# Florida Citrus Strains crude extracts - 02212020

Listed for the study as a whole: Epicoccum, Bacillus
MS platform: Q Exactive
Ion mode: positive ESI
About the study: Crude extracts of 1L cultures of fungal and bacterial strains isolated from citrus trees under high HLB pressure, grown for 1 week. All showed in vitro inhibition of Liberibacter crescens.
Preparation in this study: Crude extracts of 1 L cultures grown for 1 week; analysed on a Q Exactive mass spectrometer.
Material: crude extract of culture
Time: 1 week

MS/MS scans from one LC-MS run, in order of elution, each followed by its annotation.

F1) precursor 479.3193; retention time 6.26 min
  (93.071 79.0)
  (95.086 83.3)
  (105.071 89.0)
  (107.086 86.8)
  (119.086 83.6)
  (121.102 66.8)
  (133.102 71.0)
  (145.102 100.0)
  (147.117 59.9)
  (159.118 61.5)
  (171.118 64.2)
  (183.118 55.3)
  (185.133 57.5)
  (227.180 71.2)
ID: Best ion formula, uncertain: C31H43O4+.
Peaks: m/z 93.071 C7H9+ | m/z 95.086 C7H11+ | m/z 105.071 C8H9+ | m/z 107.086 C8H11+ | m/z 119.086 C9H11+ | m/z 121.102 C9H13+ | m/z 133.102 C10H13+ | m/z 145.102 C11H13+ | m/z 147.117 C11H15+ | m/z 159.118 C12H15+ | m/z 171.118 C13H15+ | m/z 183.118 C14H15+ | m/z 185.133 C14H17+ | m/z 227.180 C17H23+

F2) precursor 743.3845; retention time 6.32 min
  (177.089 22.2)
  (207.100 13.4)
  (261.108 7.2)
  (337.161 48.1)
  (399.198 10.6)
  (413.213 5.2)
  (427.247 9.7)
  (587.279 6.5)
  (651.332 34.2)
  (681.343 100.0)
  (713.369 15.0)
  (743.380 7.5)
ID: Formula C38H47FN10O5 ([M+H]+), rings plus double bonds: 20. No structure assigned.
Peaks: m/z 177.089 C7H9N6+ | m/z 207.100 C8H11N6O+ | m/z 713.369 C37H46FN10O4+ loss of CH2O | m/z 743.380 precursor

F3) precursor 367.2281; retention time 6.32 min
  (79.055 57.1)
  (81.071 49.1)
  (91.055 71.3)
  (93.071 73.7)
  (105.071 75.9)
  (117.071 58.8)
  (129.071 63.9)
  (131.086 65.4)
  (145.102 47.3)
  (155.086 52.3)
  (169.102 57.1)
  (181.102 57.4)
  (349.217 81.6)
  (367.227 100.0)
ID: The ion is C24H31O3+.
Peaks: m/z 79.055 C6H7+ | m/z 81.071 C6H9+ | m/z 91.055 C7H7+ | m/z 93.071 C7H9+ | m/z 105.071 C8H9+ | m/z 117.071 C9H9+ | m/z 129.071 C10H9+ | m/z 131.086 C10H11+ | m/z 145.102 C11H13+ | m/z 155.086 C12H11+ | m/z 169.102 C13H13+ | m/z 181.102 C14H13+ | m/z 349.217 C24H29O2+ loss of H2O | m/z 367.227 precursor

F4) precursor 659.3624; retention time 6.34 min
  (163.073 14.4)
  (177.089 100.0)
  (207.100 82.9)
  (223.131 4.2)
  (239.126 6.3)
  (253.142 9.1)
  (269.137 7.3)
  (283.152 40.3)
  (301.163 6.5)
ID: No confident match or formula.

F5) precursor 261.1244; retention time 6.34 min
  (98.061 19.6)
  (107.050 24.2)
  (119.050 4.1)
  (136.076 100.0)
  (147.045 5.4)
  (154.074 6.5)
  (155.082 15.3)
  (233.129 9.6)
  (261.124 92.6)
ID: Level 2: cyclo(tyrosyl-prolyl) | C14H16N2O3 | [M+H]+ | O=C1C(Cc2ccc(O)cc2)N=C(O)C2CCCN12. Class: Carboxylic acids and derivatives.
Peaks: m/z 98.061 C5H8NO+ | m/z 107.050 C7H7O+ hydroxybenzyl | m/z 119.050 C8H7O+ | m/z 136.076 C8H10NO+ tyrosine immonium | m/z 147.045 C9H7O2+ | m/z 155.082 C7H11N2O2+ (piece *C1N=C(O)C2CCCN2C1=O) | m/z 233.129 C13H17N2O2+ loss of CO | m/z 261.124 precursor

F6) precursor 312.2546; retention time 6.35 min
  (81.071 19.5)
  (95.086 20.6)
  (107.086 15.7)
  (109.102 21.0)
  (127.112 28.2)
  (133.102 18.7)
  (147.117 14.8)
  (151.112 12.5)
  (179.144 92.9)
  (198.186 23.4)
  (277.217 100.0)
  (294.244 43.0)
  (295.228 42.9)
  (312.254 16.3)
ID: The ion is C18H34NO3+.
Peaks: m/z 81.071 C6H9+ | m/z 95.086 C7H11+ | m/z 107.086 C8H11+ | m/z 109.102 C8H13+ | m/z 127.112 C8H15O+ | m/z 133.102 C10H13+ | m/z 147.117 C11H15+ | m/z 151.112 C10H15O+ | m/z 179.144 C12H19O+ | m/z 198.186 C12H24NO+ | m/z 277.217 C18H29O2+ loss of H2O + NH3 | m/z 294.244 C18H32NO2+ loss of H2O | m/z 295.228 C18H31O3+ loss of NH3 | m/z 312.254 precursor

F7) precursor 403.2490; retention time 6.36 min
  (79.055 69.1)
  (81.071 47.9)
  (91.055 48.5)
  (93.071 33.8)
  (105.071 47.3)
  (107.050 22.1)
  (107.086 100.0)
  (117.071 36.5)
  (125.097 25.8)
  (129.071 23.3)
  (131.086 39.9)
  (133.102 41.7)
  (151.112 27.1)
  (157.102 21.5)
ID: C24H35O5+; most likely C24H34O5 as [M+H]+. No structure assigned.
Structure candidates for C24H34O5 [M+H]+, most likely first: Macrolactin A, CC1CCCC=CC=CC(O)CC(O)CC=CC=CC(O)CC=CC=CC(=O)O1, p=0.16 | something else, p=0.84
Peaks: m/z 79.055 C6H7+ | m/z 81.071 C6H9+ | m/z 91.055 C7H7+ | m/z 93.071 C7H9+ | m/z 105.071 C8H9+ | m/z 107.050 C7H7O+ | m/z 107.086 C8H11+ | m/z 117.071 C9H9+ | m/z 125.097 C8H13O+ | m/z 129.071 C10H9+ | m/z 131.086 C10H11+ | m/z 133.102 C10H13+ | m/z 151.112 C10H15O+ | m/z 157.102 C12H13+

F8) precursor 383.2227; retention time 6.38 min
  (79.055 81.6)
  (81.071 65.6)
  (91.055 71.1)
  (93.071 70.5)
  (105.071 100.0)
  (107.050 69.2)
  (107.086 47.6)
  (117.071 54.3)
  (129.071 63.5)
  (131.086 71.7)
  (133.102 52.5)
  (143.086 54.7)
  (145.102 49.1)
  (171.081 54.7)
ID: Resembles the [M+H]+ spectrum of Bufarenogin (CC12CCC(O)CC1CCC1C2C(=O)C(O)C2(C)C(c3ccc(=O)oc3)CCC12O, m/z 417.2272); the precursor differs by -H2O2. (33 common, 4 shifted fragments) So [M+H]+ of C24H30O4. Reads as H2O2 fewer. The scaffold is a hypothesis.
Peaks: m/z 79.055 C6H7+ | m/z 81.071 C6H9+ | m/z 91.055 C7H7+ | m/z 93.071 C7H9+ | m/z 105.071 C8H9+ | m/z 107.050 C7H7O+ | m/z 107.086 C8H11+ | m/z 117.071 C9H9+ | m/z 129.071 C10H9+ | m/z 131.086 C10H11+ | m/z 133.102 C10H13+ | m/z 143.086 C11H11+ | m/z 145.102 C11H13+ | m/z 171.081 C12H11O+
